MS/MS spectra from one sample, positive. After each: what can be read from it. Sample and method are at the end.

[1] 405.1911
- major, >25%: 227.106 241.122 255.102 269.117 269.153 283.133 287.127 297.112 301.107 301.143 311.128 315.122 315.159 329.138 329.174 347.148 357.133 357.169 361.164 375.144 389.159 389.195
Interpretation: Main product ions: 375.144 C20H23O7+, 347.148 C19H23O6+, 329.138 C19H21O5+. Ion formula C22H29O7+; adduct and structure open. Estimated probability 0.99. Observed at 7.3 min.

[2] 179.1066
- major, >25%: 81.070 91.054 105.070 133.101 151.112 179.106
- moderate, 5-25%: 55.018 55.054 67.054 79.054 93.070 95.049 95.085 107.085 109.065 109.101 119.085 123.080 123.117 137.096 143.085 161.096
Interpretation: Fragment formulas: 161.096 C11H13O+, 151.112 C10H15O+, 133.101 C10H13+, 105.070 C8H9+, 91.054 C7H7+, 81.070 C6H9+. Ion formula C11H15O2+; adduct and structure open. Estimated probability 1.00. Observed at 7.3 min.

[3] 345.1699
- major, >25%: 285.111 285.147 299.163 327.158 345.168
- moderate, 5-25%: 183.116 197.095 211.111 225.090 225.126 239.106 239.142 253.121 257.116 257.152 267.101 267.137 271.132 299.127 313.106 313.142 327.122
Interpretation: Assigned ions: 327.158 C20H23O4+, 285.147 C18H21O3+, 285.111 C17H17O4+. Ion formula C20H25O5+; adduct and structure open. Estimated probability 1.00. Observed at 7.3 min.

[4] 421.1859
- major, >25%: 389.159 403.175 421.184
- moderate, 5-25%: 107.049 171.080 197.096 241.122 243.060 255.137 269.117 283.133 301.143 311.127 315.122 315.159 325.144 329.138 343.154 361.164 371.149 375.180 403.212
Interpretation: Likely formula C22H28O8 ([M+H]+, ion C22H29O8+). Estimated probability 0.83. Observed at 7.3 min.
Ranked candidates for C22H28O8 [M+H]+: 0.18 COC1=C(OC)C(=O)C2(C)C(C1)CC1OC(=O)CC3C(CO)=C(OC)C(=O)C2C13C; 0.03 COC(=O)C(CC=O)C1(C)CCC2C(=O)OC(c3ccoc3)CC2(C)C1C(=O)OC; 0.03 COC(=O)C(C)C1CC(=O)OC2CC3C(C)=CC(=O)C(OC)C3(C)C3C(=O)OCC213 (in silico); 0.03 COC(=O)CC1C(C)C(=O)OC2CC3C(C)=CC(=O)C(OC)C3(C)C3C(=O)OCC213 (in silico); 0.73 none of these

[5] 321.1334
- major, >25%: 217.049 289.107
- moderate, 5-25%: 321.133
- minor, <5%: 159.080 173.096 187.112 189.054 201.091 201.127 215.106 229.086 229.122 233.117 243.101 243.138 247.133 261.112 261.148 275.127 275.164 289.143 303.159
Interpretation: Assigned ions: 289.107 C16H17O5+, 261.112 C15H17O4+, 217.049 C12H9O4+. Likely formula C17H20O6 ([M+H]+, ion C17H21O6+). Estimated probability 0.95. Observed at 7.3 min.

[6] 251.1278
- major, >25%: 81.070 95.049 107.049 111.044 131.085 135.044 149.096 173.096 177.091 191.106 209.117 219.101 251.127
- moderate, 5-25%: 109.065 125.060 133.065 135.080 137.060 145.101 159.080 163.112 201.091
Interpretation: Main product ions: 191.106 C12H15O2+, 177.091 C11H13O2+. Ion formula C14H19O4+; adduct and structure open. Possibly formed in the source. Estimated probability 1.00. Observed at 7.3 min.

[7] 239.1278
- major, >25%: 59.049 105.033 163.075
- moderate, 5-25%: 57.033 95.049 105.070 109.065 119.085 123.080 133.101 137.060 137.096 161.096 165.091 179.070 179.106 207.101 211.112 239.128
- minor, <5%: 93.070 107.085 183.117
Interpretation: Fragment formulas: 179.106 C11H15O2+, 163.075 C10H11O2+, 105.033 C7H5O+, 59.049 C3H7O+. Likely formula C13H18O4 ([M+H]+, ion C13H19O4+). Class: Benzene and substituted derivatives. Estimated probability 0.87. Observed at 7.4 min.

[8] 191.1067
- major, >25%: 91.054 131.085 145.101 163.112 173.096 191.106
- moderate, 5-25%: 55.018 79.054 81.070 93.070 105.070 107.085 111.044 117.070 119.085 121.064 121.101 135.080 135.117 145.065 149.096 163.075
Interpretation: Peaks explained: 163.112 C11H15O+, 145.101 C11H13+, 131.085 C10H11+, 91.054 C7H7+. Ion formula C12H15O2+; adduct and structure open. Estimated probability 1.00. Observed at 7.4 min.

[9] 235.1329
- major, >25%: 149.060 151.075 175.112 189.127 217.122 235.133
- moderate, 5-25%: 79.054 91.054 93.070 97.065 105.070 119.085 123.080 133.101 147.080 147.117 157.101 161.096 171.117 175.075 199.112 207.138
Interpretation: Assigned ions: 217.122 C14H17O2+, 189.127 C13H17O+, 175.112 C12H15O+. Ion formula C14H19O3+; adduct and structure open. Estimated probability 1.00. Observed at 7.4 min.

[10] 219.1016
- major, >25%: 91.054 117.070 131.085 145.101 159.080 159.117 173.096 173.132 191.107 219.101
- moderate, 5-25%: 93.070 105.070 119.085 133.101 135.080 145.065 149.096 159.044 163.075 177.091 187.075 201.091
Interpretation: Peaks explained: 159.080 C11H11O+, 131.085 C10H11+. Ion formula C13H15O3+; adduct and structure open. Estimated probability 1.00. Observed at 7.4 min.

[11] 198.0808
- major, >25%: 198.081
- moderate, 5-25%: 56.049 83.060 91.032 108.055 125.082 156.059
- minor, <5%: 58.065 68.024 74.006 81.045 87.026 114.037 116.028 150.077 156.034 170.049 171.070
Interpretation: Fragments: 108.055 C5H6N3+, 91.032 C2H7N2S+, 83.060 C4H7N2+. Ion formula C7H12N5S+; adduct and structure open. Estimated probability 1.00. Observed at 7.4 min.

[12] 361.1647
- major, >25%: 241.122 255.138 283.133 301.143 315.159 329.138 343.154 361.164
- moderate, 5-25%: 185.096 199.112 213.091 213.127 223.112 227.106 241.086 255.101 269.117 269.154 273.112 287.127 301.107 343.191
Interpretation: Main product ions: 343.154 C20H23O5+, 329.138 C19H21O5+, 315.159 C19H23O4+, 301.143 C18H21O4+, 283.133 C18H19O3+, 241.122 C16H17O2+. Ion formula C20H25O6+; adduct and structure open. Estimated probability 1.00. Observed at 7.4 min.

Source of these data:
Mass spectrometer: Orbitrap Fusion Lumos
Material: marine dissolved organic matter
Method: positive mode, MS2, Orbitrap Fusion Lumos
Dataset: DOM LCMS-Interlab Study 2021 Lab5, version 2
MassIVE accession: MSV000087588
